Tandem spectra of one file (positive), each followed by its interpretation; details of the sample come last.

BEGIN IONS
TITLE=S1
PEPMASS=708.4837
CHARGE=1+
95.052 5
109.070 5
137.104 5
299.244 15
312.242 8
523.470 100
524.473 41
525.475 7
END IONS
Lipid: PS 30:0 (C36H70NO10P, [M+H]+). It comes off at 6.2 min.

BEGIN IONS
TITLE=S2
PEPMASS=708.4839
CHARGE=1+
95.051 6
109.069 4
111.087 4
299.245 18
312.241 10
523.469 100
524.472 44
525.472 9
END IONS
phosphatidylserine; PS 30:0; C36H70NO10P; [M+H]+. Sum composition; the individual chains are not resolved. It comes off at 6.2 min.

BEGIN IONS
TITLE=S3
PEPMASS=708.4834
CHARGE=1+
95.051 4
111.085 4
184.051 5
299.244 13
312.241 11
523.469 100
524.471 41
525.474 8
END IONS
PS 30:0, C36H70NO10P, [M+H]+; phosphatidylserine by its class-specific fragments. Only the total of carbons and double bonds is known. It comes off at 6.3 min.

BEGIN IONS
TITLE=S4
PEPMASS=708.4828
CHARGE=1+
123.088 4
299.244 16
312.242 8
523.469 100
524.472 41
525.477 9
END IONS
PS 30:0, C36H70NO10P, [M+H]+; phosphatidylserine by its class-specific fragments. Sum composition; the individual chains are not resolved. It comes off at 6.3 min.

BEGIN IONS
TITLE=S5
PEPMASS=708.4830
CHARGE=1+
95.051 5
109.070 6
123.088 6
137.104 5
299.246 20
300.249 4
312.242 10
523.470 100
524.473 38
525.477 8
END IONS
Level 3: PS 30:0 | C36H70NO10P | [M+H]+. Only the total of carbons and double bonds is known. It comes off at 6.4 min.

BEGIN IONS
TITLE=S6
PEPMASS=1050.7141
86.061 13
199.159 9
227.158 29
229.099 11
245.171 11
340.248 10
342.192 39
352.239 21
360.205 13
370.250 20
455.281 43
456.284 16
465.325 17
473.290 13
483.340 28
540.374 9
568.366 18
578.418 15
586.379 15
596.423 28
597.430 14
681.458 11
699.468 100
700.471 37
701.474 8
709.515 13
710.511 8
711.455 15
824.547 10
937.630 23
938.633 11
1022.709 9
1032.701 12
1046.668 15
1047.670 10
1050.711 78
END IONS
No confident match or formula. It comes off at 6.4 min.

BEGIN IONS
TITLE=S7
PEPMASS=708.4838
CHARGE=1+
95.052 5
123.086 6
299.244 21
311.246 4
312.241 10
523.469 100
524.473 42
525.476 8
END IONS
[M+H]+ of PS 30:0, C36H70NO10P (rule-based lipid annotation). It comes off at 6.4 min.

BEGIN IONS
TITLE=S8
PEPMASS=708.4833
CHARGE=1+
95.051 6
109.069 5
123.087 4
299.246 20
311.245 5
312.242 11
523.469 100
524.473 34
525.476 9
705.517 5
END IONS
[M+H]+ of PS 30:0, C36H70NO10P (rule-based lipid annotation). Only the total of carbons and double bonds is known. It comes off at 6.4 min.

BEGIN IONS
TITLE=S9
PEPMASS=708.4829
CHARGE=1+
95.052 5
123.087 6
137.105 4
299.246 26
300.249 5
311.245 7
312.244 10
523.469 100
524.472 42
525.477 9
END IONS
Lipid: PS 30:0 (C36H70NO10P, [M+H]+). It comes off at 6.4 min.

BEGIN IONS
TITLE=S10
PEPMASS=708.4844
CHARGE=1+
95.052 6
97.068 4
109.069 5
111.085 4
115.056 6
123.087 8
299.245 46
300.250 7
311.247 10
312.242 11
379.323 4
380.307 5
523.470 100 C33H63O4+
524.474 39
525.475 7
END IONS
Lipid: PS 30:0 (C36H70NO10P, [M+H]+). It comes off at 6.8 min.

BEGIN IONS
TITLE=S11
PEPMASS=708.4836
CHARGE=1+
81.033 5 C5H5O+
83.049 6 C5H7O+
95.052 8
109.069 8
111.084 4
115.056 7
225.203 5
299.245 51
300.251 12
311.247 9
312.240 12
523.470 100 C33H63O4+
524.472 43
525.478 8
END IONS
PS 30:0, C36H70NO10P, [M+H]+; phosphatidylserine by its class-specific fragments. It comes off at 6.8 min.

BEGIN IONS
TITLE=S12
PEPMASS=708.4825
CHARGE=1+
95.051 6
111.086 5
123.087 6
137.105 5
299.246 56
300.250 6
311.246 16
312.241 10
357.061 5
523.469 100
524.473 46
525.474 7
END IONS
Level 3: PS 30:0 | C36H70NO10P | [M+H]+. It comes off at 6.9 min.

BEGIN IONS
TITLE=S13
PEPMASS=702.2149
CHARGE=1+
73.008 9
149.017 9
167.032 14 C6H6F3O2+
194.981 44
207.012 8
223.044 39
224.044 15
225.023 17
266.983 10
281.035 18
282.037 5
284.997 24 C7H4F3N2O7+
285.994 8
286.994 8
297.068 10
299.049 50
299.246 11
300.049 13
301.251 5
341.010 14
342.011 6
355.060 100
356.063 38
357.059 21
359.018 45
360.018 16 C10H9F3NO10+
361.019 10 C16H9O10+
371.094 18
372.092 7
373.083 8
419.212 5
429.080 21
430.084 9
431.081 9 C17H19O13+
445.118 7
509.456 8
END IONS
Formula C30H34F3N3O13 ([M+H]+), rings plus double bonds: 14. No structure assigned. It comes off at 6.9 min.

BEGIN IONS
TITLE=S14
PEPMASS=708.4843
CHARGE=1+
95.051 6
115.054 12 C9H7+
123.087 6
151.122 5
299.245 73
300.247 6
311.248 14
312.246 17
379.322 8
523.470 100
524.473 49
525.473 8
535.468 4
536.503 5 C34H66NO3+
551.327 6
607.390 4
END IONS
[M+H]+ of PS 30:0, C36H70NO10P (rule-based lipid annotation). It comes off at 7.0 min.

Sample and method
Study organism: Skin microbe isolates
Instrument: impact HD
Preparation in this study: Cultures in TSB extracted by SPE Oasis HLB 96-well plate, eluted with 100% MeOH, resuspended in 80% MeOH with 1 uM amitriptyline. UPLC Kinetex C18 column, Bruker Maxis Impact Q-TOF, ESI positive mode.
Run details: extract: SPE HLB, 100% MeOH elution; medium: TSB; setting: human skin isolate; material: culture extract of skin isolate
Project: Human Skin Microbiome Isolates
